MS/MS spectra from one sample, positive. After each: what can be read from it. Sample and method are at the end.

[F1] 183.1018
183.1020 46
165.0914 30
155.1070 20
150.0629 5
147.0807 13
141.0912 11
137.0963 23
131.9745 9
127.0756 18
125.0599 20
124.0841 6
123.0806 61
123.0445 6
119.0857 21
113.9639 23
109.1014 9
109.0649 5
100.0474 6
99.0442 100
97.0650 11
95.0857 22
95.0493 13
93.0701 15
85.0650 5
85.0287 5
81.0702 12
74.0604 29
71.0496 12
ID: Composition C10H15O3+; not identified further. Estimated probability 1.00. Retention time: 1.8 min.
Peaks:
  183.1020 C10H15O3+ precursor
  165.0914 C10H13O2+ (loss of H2O)
  155.1070 C9H15O2+ (loss of CO)
  147.0807 C10H11O+ (loss of 2 H2O)
  141.0912 C8H13O2+ (loss of C2H2O)
  137.0963 C9H13O+ (loss of CH2O2)
  127.0756 C7H11O2+ (loss of C3H4O)
  125.0599 C7H9O2+ (loss of C3H6O)
  123.0445 C7H7O2+ (loss of C3H8O)
  119.0857 C9H11+ (loss of CH2O2 + H2O)
  109.1014 C8H13+ (loss of C2H2O3)
  109.0649 C7H9O+ (loss of C3H6O2)
  99.0442 C5H7O2+ (loss of C5H8O)
  97.0650 C6H9O+ (loss of C4H6O2)
  95.0857 C7H11+ (loss of C3H4O3)
  95.0493 C6H7O+ (loss of C4H8O2)
  93.0701 C7H9+ (loss of C3H6O3)
  85.0650 C5H9O+ (loss of C5H6O2)
  85.0287 C4H5O2+ (loss of C6H10O)
  81.0702 C6H9+
  71.0496 C4H7O+

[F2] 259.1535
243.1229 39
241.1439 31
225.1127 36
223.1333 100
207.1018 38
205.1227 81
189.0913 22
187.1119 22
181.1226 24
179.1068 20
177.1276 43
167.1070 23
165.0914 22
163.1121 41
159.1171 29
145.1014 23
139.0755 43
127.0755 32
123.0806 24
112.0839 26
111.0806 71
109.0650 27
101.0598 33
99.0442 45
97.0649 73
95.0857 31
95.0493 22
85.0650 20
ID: Composition C13H23O5+; not identified further. Estimated probability 0.99. Retention time: 1.8 min.
Peaks:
  243.1229 C12H19O5+ (loss of CH4)
  241.1439 C13H21O4+ (loss of H2O)
  225.1127 C12H17O4+ (loss of CH6O)
  223.1333 C13H19O3+ (loss of 2 H2O)
  207.1018 C12H15O3+ (loss of CH8O2)
  205.1227 C13H17O2+ (loss of 3 H2O)
  189.0913 C12H13O2+ (loss of CH10O3)
  187.1119 C13H15O+ (loss of H8O4)
  181.1226 C11H17O2+ (loss of C2H6O3)
  179.1068 C11H15O2+ (loss of C2H8O3)
  177.1276 C12H17O+ (loss of CH6O4)
  167.1070 C10H15O2+ (loss of C3H8O3)
  165.0914 C10H13O2+ (loss of C3H10O3)
  163.1121 C11H15O+ (loss of C2H8O4)
  159.1171 C12H15+
  145.1014 C11H13+
  139.0755 C8H11O2+
  127.0755 C7H11O2+
  111.0806 C7H11O+
  109.0650 C7H9O+
  101.0598 C5H9O2+
  99.0442 C5H7O2+
  97.0649 C6H9O+
  95.0857 C7H11+
  95.0493 C6H7O+
  85.0650 C5H9O+

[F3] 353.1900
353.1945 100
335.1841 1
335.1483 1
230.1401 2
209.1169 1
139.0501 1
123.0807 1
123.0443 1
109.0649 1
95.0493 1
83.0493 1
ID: Unassigned. Retention time: 1.9 min.

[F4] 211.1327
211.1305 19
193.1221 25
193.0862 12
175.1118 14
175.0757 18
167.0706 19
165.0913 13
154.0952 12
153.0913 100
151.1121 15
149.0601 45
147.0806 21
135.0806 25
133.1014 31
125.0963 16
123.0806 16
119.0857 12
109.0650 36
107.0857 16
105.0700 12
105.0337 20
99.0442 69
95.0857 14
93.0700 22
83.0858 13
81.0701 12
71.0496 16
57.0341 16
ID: Composition C12H19O3+; not identified further. Estimated probability 1.00. Retention time: 1.9 min.
Peaks:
  193.1221 C12H17O2+ (loss of H2O)
  175.1118 C12H15O+ (loss of 2 H2O)
  167.0706 C9H11O3+ (loss of C3H8)
  165.0913 C10H13O2+ (loss of C2H6O)
  153.0913 C9H13O2+ (loss of C3H6O)
  151.1121 C10H15O+ (loss of C2H4O2)
  149.0601 C9H9O2+ (loss of C3H10O)
  147.0806 C10H11O+ (loss of C2H8O2)
  135.0806 C9H11O+ (loss of C3H8O2)
  133.1014 C10H13+ (loss of C2H6O3)
  119.0857 C9H11+ (loss of C3H8O3)
  109.0650 C7H9O+
  107.0857 C8H11+
  105.0700 C8H9+
  105.0337 C7H5O+
  99.0442 C5H7O2+
  95.0857 C7H11+
  93.0700 C7H9+
  83.0858 C6H11+
  81.0701 C6H9+
  71.0496 C4H7O+
  57.0341 C3H5O+

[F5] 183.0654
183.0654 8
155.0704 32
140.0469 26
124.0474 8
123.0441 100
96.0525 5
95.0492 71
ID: Likely formula C9H10O4 ([M+H]+, ion C9H11O4+). Estimated probability 0.97. Retention time: 1.9 min.
Peaks:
  183.0654 C9H11O4+ precursor
  155.0704 C8H11O3+ (loss of CO)
  140.0469 C7H8O3+•
  123.0441 C7H7O2+ (loss of C2H4O2)
  95.0492 C6H7O+ (loss of C3H4O3)
Possible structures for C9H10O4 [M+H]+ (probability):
  Syringaldehyde, COc1cc(C=O)cc(OC)c1O (0.29)
  5-hydroxy-2,4-dimethoxybenzaldehyde, COc1cc(OC)c(C=O)cc1O (0.03)
  4-hydroxy-2,5-dimethoxybenzaldehyde, COc1cc(C=O)c(OC)cc1O (0.03)
  none of these (0.65)

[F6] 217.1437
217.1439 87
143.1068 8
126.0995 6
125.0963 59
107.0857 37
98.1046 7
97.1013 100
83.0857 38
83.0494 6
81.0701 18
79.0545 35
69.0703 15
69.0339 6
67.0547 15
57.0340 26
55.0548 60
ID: Composition C11H21O4+; not identified further. Estimated probability 1.00. Retention time: 1.9 min.
Peaks:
  217.1439 C11H21O4+ precursor
  143.1068 C8H15O2+ (loss of C3H6O2)
  107.0857 C8H11+
  97.1013 C7H13+
  83.0857 C6H11+
  83.0494 C5H7O+
  81.0701 C6H9+
  79.0545 C6H7+
  69.0703 C5H9+
  69.0339 C4H5O+
  67.0547 C5H7+
  57.0340 C3H5O+
  55.0548 C4H7+

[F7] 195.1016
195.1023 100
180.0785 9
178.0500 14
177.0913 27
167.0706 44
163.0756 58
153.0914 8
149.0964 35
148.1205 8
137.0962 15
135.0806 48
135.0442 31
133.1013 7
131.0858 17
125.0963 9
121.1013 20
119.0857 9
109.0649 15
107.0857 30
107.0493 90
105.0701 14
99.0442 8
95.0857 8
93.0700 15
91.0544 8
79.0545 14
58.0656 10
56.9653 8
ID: Composition C11H15O3+; not identified further. Estimated probability 1.00. Retention time: 2.0 min.
Peaks:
  195.1023 C11H15O3+ precursor
  180.0785 C10H12O3+•
  177.0913 C11H13O2+ (loss of H2O)
  167.0706 C9H11O3+ (loss of C2H4)
  163.0756 C10H11O2+ (loss of CH4O)
  153.0914 C9H13O2+ (loss of C2H2O)
  149.0964 C10H13O+ (loss of CH2O2)
  137.0962 C9H13O+ (loss of C2H2O2)
  135.0806 C9H11O+ (loss of C2H4O2)
  135.0442 C8H7O2+ (loss of C3H8O)
  133.1013 C10H13+ (loss of CH2O3)
  131.0858 C10H11+ (loss of CH2O2 + H2O)
  119.0857 C9H11+ (loss of C2H4O3)
  109.0649 C7H9O+ (loss of C4H6O2)
  107.0857 C8H11+ (loss of C3H4O3)
  107.0493 C7H7O+ (loss of C4H8O2)
  105.0701 C8H9+ (loss of C3H6O3)
  99.0442 C5H7O2+ (loss of C6H8O)
  95.0857 C7H11+
  93.0700 C7H9+
  91.0544 C7H7+
  79.0545 C6H7+

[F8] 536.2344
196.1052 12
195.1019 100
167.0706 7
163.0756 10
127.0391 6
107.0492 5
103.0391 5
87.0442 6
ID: Likely formula C23H34O13 ([M+NH4]+, ion C23H38NO13+). Estimated probability 1.00. Retention time: 2.0 min.
Peaks:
  195.1019 C11H15O3+
  167.0706 C9H11O3+
  163.0756 C10H11O2+
  127.0391 C6H7O3+
  107.0492 C7H7O+
  103.0391 C4H7O3+
  87.0442 C4H7O2+

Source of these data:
Sample origin: Homo sapiens
Acquired on: Q Exactive
Study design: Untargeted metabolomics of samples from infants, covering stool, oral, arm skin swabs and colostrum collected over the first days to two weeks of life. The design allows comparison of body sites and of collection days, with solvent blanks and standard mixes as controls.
Time: day 14
Extract: ethanol-water (9:1)
Material: arm skin swab
Method: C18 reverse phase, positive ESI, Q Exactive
